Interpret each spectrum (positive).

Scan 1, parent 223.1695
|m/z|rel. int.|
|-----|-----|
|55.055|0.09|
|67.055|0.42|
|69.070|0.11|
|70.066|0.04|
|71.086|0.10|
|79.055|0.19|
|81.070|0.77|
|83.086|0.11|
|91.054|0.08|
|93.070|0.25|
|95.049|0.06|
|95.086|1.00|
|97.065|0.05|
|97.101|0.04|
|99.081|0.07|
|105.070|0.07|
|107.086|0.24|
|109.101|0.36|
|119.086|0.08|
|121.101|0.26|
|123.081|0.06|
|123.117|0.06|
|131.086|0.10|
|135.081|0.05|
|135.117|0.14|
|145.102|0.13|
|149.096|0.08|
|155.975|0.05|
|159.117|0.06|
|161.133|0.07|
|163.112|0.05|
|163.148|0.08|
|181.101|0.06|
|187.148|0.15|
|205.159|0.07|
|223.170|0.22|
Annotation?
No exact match. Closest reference: FA 20:3 ([M+H]+ 307.2632), shifted by -84.0939 (-C6H12). Ion C14H23O2+, neutral C14H22O2. Probably C6H12 fewer (shorter chain); the site is not known. The link is tentative. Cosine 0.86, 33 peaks. RT = 206 s.
Assigned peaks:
  m/z 223.170 precursor
  m/z 205.159 C14H21O+ (loss of H2O)
  m/z 187.148 C14H19+ (loss of 2 H2O)
  m/z 163.148 C12H19+ (loss of C2H4O2)
  m/z 163.112 C11H15O+ (loss of C3H8O)
  m/z 159.117 C12H15+ (loss of C2H8O2)
  m/z 149.096 C10H13O+ (loss of C4H10O)
  m/z 145.102 C11H13+ (loss of C3H10O2)
  m/z 135.117 C10H15+ (loss of C4H8O2)
  m/z 135.081 C9H11O+ (loss of C5H12O)
  m/z 123.117 C9H15+
  m/z 121.101 C9H13+
  m/z 119.086 C9H11+
  m/z 109.101 C8H13+
  m/z 107.086 C8H11+
  m/z 105.070 C8H9+
  m/z 97.101 C7H13+
  m/z 97.065 C6H9O+
  m/z 95.086 C7H11+
  m/z 93.070 C7H9+
  m/z 91.054 C7H7+
  m/z 83.086 C6H11+
  m/z 81.070 C6H9+
  m/z 79.055 C6H7+
  m/z 71.086 C5H11+
  m/z 69.070 C5H9+
  m/z 67.055 C5H7+
  m/z 55.055 C4H7+

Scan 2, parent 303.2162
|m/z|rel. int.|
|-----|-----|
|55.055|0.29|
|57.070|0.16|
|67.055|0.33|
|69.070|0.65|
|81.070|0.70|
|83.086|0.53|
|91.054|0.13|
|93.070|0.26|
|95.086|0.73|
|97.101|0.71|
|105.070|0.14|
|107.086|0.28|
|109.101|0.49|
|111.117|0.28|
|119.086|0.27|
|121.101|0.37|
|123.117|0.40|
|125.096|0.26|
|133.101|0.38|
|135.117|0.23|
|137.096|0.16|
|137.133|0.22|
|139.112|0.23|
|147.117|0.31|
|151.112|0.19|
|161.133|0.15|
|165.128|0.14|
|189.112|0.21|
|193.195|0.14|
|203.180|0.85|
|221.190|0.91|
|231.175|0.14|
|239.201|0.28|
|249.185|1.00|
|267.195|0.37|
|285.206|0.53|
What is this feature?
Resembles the [M+H]+ spectrum of bempedoic acid (CC(C)(CCCCCC(O)CCCCCC(C)(C)C(=O)O)C(=O)O, m/z 345.2636); the precursor differs by -C3H6. So [M+H]+ of C16H30O5. The link is tentative. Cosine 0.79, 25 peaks. RT = 202 s.
Assigned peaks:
  m/z 267.195 C16H27O3+ (loss of 2 H2O)
  m/z 249.185 C16H25O2+ (loss of 3 H2O)
  m/z 239.201 C15H27O2+ (loss of CH2O2 + H2O)
  m/z 221.190 C15H25O+ (loss of CH6O4)
  m/z 203.180 C15H23+
  m/z 193.195 C14H25+
  m/z 139.112 C9H15O+
  m/z 137.133 C10H17+
  m/z 135.117 C10H15+
  m/z 125.096 C8H13O+
  m/z 123.117 C9H15+
  m/z 121.101 C9H13+
  m/z 111.117 C8H15+
  m/z 109.101 C8H13+
  m/z 107.086 C8H11+
  m/z 97.101 C7H13+
  m/z 95.086 C7H11+
  m/z 93.070 C7H9+
  m/z 83.086 C6H11+
  m/z 81.070 C6H9+
  m/z 69.070 C5H9+
  m/z 67.055 C5H7+
  m/z 57.070 C4H9+
  m/z 55.055 C4H7+

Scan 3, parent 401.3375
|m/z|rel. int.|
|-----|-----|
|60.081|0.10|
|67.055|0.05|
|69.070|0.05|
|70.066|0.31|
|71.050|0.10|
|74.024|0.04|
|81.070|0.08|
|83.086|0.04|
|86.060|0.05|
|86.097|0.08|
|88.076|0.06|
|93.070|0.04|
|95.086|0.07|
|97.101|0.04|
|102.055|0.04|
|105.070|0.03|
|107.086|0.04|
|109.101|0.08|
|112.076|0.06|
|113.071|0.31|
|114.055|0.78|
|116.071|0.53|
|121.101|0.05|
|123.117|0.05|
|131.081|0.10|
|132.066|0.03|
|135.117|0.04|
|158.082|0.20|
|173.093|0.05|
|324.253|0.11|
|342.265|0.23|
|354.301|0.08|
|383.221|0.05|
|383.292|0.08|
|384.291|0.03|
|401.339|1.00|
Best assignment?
Composition C22H45N2O4+; not identified further. RT = 207 s.
Assigned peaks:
  m/z 401.339 precursor
  m/z 354.301 C21H40NO3+ (loss of CH5NO)
  m/z 342.265 C19H36NO4+ (loss of C3H9N)
  m/z 324.253 C19H34NO3+ (loss of C3H11NO)
  m/z 173.093 C7H13N2O3+
  m/z 158.082 C7H12NO3+
  m/z 135.117 C10H15+
  m/z 132.066 C5H10NO3+
  m/z 131.081 C5H11N2O2+
  m/z 123.117 C9H15+
  m/z 121.101 C9H13+
  m/z 116.071 C5H10NO2+
  m/z 114.055 C5H8NO2+
  m/z 113.071 C5H9N2O+
  m/z 112.076 C6H10NO+
  m/z 109.101 C8H13+
  m/z 107.086 C8H11+
  m/z 105.070 C8H9+
  m/z 102.055 C4H8NO2+
  m/z 97.101 C7H13+
  m/z 95.086 C7H11+
  m/z 93.070 C7H9+
  m/z 88.076 C4H10NO+
  m/z 86.097 C5H12N+
  m/z 86.060 C4H8NO+
  m/z 83.086 C6H11+
  m/z 81.070 C6H9+
  m/z 74.024 C2H4NO2+
  m/z 71.050 C4H7O+
  m/z 70.066 C4H8N+
  m/z 69.070 C5H9+
  m/z 67.055 C5H7+
  m/z 60.081 C3H10N+

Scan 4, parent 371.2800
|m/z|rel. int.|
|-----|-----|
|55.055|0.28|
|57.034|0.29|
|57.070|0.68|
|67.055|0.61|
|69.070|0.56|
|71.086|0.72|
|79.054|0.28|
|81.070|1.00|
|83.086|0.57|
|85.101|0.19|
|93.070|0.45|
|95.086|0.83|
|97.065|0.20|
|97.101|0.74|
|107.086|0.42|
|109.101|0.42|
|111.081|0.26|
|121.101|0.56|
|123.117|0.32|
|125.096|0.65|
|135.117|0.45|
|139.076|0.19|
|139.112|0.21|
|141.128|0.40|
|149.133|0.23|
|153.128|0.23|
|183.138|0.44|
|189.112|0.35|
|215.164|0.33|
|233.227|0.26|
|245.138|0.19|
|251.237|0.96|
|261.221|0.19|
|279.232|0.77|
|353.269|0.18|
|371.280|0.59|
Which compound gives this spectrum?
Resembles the [M+H]+ spectrum of MG 18:1 (m/z 357.2999); the precursor differs by +O -H2. That gives C21H38O5 ([M+H]+). Most simply CH2 oxidized to a carbonyl, position undetermined. The link is tentative. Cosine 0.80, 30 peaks. RT = 209 s.
Assigned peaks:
  m/z 371.280 precursor
  m/z 353.269 C21H37O4+ (loss of H2O)
  m/z 279.232 C18H31O2+ (loss of C3H8O3)
  m/z 261.221 C18H29O+
  m/z 153.128 C10H17O+
  m/z 149.133 C11H17+
  m/z 139.112 C9H15O+
  m/z 139.076 C8H11O2+
  m/z 135.117 C10H15+
  m/z 125.096 C8H13O+
  m/z 123.117 C9H15+
  m/z 121.101 C9H13+
  m/z 111.081 C7H11O+
  m/z 109.101 C8H13+
  m/z 107.086 C8H11+
  m/z 97.101 C7H13+
  m/z 97.065 C6H9O+
  m/z 95.086 C7H11+
  m/z 93.070 C7H9+
  m/z 85.101 C6H13+
  m/z 83.086 C6H11+
  m/z 81.070 C6H9+
  m/z 79.054 C6H7+
  m/z 71.086 C5H11+
  m/z 69.070 C5H9+
  m/z 67.055 C5H7+
  m/z 57.070 C4H9+
  m/z 57.034 C3H5O+
  m/z 55.055 C4H7+

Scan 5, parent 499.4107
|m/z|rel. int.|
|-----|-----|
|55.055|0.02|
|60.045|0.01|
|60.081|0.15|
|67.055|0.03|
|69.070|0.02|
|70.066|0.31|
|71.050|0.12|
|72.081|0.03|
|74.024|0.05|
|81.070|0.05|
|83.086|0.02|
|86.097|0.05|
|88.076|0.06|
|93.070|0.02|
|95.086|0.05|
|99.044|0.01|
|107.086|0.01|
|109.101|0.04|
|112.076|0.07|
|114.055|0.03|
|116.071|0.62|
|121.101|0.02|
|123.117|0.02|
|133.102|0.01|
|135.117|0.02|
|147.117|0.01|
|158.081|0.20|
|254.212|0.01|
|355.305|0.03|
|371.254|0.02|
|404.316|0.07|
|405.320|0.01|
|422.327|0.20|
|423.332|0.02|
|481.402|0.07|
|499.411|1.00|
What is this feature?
Formula only (level 4): C28H54N2O5, [M+H]+. RT = 205 s.
Assigned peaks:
  m/z 499.411 precursor
  m/z 481.402 C28H53N2O4+ (loss of H2O)
  m/z 422.327 C25H44NO4+ (loss of C3H11NO)
  m/z 404.316 C25H42NO3+ (loss of C3H13NO2)
  m/z 158.081 C7H12NO3+
  m/z 121.101 C9H13+
  m/z 116.071 C5H10NO2+
  m/z 114.055 C5H8NO2+
  m/z 112.076 C6H10NO+
  m/z 109.101 C8H13+
  m/z 95.086 C7H11+
  m/z 88.076 C4H10NO+
  m/z 86.097 C5H12N+
  m/z 81.070 C6H9+
  m/z 74.024 C2H4NO2+
  m/z 72.081 C4H10N+
  m/z 71.050 C4H7O+
  m/z 70.066 C4H8N+
  m/z 67.055 C5H7+
  m/z 60.081 C3H10N+

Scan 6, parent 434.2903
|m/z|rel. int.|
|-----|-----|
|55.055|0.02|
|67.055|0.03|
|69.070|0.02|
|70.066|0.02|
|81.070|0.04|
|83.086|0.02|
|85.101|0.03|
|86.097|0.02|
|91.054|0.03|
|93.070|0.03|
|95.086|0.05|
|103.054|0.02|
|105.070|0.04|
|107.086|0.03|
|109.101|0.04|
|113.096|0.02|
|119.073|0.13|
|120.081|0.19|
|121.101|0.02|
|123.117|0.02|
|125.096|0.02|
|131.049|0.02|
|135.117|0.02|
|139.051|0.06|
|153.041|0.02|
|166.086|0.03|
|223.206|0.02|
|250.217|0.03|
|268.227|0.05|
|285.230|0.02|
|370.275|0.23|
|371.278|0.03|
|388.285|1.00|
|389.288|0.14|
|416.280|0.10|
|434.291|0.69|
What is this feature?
Composition C25H40NO5+; not identified further. RT = 207 s.
Assigned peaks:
  m/z 434.291 precursor
  m/z 416.280 C25H38NO4+ (loss of H2O)
  m/z 388.285 C24H38NO3+ (loss of CH2O2)
  m/z 370.275 C24H36NO2+ (loss of CH2O2 + H2O)
  m/z 268.227 C16H30NO2+
  m/z 120.081 C8H10N+
  m/z 119.073 C8H9N+•
  m/z 109.101 C8H13+
  m/z 95.086 C7H11+
  m/z 81.070 C6H9+

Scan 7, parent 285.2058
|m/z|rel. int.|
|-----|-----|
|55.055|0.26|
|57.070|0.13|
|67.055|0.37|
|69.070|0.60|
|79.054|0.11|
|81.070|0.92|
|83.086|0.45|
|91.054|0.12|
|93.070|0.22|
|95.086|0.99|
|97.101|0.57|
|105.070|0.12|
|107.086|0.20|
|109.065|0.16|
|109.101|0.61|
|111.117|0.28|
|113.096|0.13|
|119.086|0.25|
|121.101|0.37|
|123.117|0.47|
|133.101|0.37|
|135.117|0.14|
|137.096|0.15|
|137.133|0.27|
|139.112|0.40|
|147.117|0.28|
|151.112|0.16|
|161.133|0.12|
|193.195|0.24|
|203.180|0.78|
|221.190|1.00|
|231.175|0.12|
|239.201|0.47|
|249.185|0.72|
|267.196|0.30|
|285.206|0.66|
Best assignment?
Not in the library, but it fragments like Nephromopsic acid (CCCCCCCCCCCCCC1OC(=O)C(C)C1C(=O)O) offset by -42.0470 = -C3H6. Formula C16H28O4, [M+H]+. Likely change: C3H6 fewer (shorter chain). The formula is firmer than the structure. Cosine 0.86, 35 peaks. Co-elutes with scan 2, which gives this ion as a fragment: possibly formed in the source. RT = 202 s.
Assigned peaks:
  m/z 285.206 precursor
  m/z 267.196 C16H27O3+ (loss of H2O)
  m/z 249.185 C16H25O2+ (loss of 2 H2O)
  m/z 239.201 C15H27O2+ (loss of CH2O2)
  m/z 231.175 C16H23O+ (loss of 3 H2O)
  m/z 221.190 C15H25O+ (loss of CH2O2 + H2O)
  m/z 203.180 C15H23+ (loss of CH6O4)
  m/z 147.117 C11H15+
  m/z 137.133 C10H17+
  m/z 137.096 C9H13O+
  m/z 135.117 C10H15+
  m/z 133.101 C10H13+
  m/z 123.117 C9H15+
  m/z 121.101 C9H13+
  m/z 119.086 C9H11+
  m/z 111.117 C8H15+
  m/z 109.101 C8H13+
  m/z 109.065 C7H9O+
  m/z 107.086 C8H11+
  m/z 105.070 C8H9+
  m/z 97.101 C7H13+
  m/z 95.086 C7H11+
  m/z 93.070 C7H9+
  m/z 91.054 C7H7+
  m/z 83.086 C6H11+
  m/z 81.070 C6H9+
  m/z 79.054 C6H7+
  m/z 69.070 C5H9+
  m/z 67.055 C5H7+
  m/z 57.070 C4H9+
  m/z 55.055 C4H7+

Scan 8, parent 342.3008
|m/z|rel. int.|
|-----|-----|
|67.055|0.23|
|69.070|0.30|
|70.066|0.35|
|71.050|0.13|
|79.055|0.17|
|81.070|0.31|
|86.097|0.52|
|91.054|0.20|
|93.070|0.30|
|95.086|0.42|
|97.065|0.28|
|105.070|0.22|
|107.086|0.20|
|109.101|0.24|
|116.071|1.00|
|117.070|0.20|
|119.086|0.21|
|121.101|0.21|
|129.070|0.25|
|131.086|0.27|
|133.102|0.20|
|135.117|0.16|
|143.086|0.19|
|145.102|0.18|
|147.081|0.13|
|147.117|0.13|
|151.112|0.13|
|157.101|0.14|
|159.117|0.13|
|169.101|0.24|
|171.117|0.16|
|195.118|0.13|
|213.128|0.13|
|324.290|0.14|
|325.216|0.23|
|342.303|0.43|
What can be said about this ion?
Ion formula probably C20H40NO3+. RT = 201 s.
Assigned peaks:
  m/z 342.303 precursor
  m/z 324.290 C20H38NO2+ (loss of H2O)
  m/z 171.117 C13H15+
  m/z 159.117 C12H15+
  m/z 157.101 C12H13+
  m/z 151.112 C10H15O+
  m/z 147.117 C11H15+
  m/z 147.081 C10H11O+
  m/z 145.102 C11H13+
  m/z 143.086 C11H11+
  m/z 135.117 C10H15+
  m/z 133.102 C10H13+
  m/z 131.086 C10H11+
  m/z 129.070 C10H9+
  m/z 121.101 C9H13+
  m/z 119.086 C9H11+
  m/z 117.070 C9H9+
  m/z 116.071 C5H10NO2+
  m/z 109.101 C8H13+
  m/z 107.086 C8H11+
  m/z 105.070 C8H9+
  m/z 97.065 C6H9O+
  m/z 95.086 C7H11+
  m/z 93.070 C7H9+
  m/z 91.054 C7H7+
  m/z 86.097 C5H12N+
  m/z 81.070 C6H9+
  m/z 79.055 C6H7+
  m/z 71.050 C4H7O+
  m/z 70.066 C4H8N+
  m/z 69.070 C5H9+
  m/z 67.055 C5H7+

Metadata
Source given for the study: environmental samples
Instrument: Q Exactive
Preparation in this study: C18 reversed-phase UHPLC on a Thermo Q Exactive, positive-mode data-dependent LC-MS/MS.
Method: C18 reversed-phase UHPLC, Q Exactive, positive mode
Dataset: EMP 500 Metabolomics
